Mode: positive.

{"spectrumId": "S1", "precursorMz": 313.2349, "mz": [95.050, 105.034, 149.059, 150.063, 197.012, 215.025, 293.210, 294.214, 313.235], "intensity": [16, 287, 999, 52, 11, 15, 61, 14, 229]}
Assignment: Unassigned. Retention time: 377 s.

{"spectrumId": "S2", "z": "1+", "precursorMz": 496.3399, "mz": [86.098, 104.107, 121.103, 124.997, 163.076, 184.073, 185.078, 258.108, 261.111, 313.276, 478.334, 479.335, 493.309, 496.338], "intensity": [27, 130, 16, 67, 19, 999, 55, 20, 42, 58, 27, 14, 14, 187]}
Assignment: [M+H]+ of LPC 16:0, C24H50NO7P (rule-based lipid annotation). Retention time: 389 s.
Peak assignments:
- m/z 496.338 C24H51NO7P+ precursor
- m/z 313.276 C19H37O3+
- m/z 184.073 C5H15NO4P+
- m/z 104.107 C5H14NO+

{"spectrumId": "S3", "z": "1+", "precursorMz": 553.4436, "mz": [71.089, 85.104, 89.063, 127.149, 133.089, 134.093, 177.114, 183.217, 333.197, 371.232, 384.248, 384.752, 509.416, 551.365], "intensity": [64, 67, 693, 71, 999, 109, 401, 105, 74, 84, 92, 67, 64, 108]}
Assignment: The ion is C28H61N2O8+. This ion alone may not settle the call. Retention time: 441 s.
Peak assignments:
- m/z 509.416 C26H57N2O7+ loss of C2H4O
- m/z 127.149 C9H19+

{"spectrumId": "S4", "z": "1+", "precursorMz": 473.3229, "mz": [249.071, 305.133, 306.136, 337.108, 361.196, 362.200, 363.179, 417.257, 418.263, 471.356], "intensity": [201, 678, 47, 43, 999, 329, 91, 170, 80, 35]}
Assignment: Ion C29H46O3P+, likely [M+H]+ of C29H45O3P; structure open. Likely class: Benzene and substituted derivatives. Retention time: 556 s.
Candidates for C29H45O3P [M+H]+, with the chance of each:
- 25% CC(C)(C)c1ccc(OP(C)(=O)Oc2ccc(C(C)(C)C)cc2C(C)(C)C)c(C(C)(C)C)c1
- 14% bis(2,4-ditert-butylphenyl) methyl phosphite, COP(Oc1ccc(C(C)(C)C)cc1C(C)(C)C)Oc1ccc(C(C)(C)C)cc1C(C)(C)C
- 11% Cc1cc(C(C)(C)C)c(OP(O)Oc2ccc(C(C)(C)C)cc2C(C)(C)C)c(C(C)(C)C)c1
- 50% not listed
Peak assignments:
- m/z 417.257 C25H38O3P+ loss of C4H8
- m/z 361.196 C21H30O3P+
- m/z 305.133 C17H22O3P+

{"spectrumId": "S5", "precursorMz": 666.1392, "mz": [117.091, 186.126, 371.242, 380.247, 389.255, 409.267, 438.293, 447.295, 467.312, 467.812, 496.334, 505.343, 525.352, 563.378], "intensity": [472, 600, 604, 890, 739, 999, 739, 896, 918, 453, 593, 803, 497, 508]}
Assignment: No confident match or formula. Retention time: 672 s.

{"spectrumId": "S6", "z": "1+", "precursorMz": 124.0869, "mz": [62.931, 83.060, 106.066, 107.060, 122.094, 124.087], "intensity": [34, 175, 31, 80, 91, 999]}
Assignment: The ion is C6H10N3+. Retention time: 731 s.
Peak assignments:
- m/z 124.087 C6H10N3+ precursor
- m/z 107.060 C6H7N2+ loss of NH3
- m/z 83.060 C4H7N2+ loss of C2H3N

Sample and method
Species: Homo sapiens
Mass spectrometer: maXis
Preparation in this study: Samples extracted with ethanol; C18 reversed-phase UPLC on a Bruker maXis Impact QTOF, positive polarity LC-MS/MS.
Clinical group: healthy late preterm infant
Material: skin swab
Method: C18 RP-UPLC maXis Impact positive mode
MassIVE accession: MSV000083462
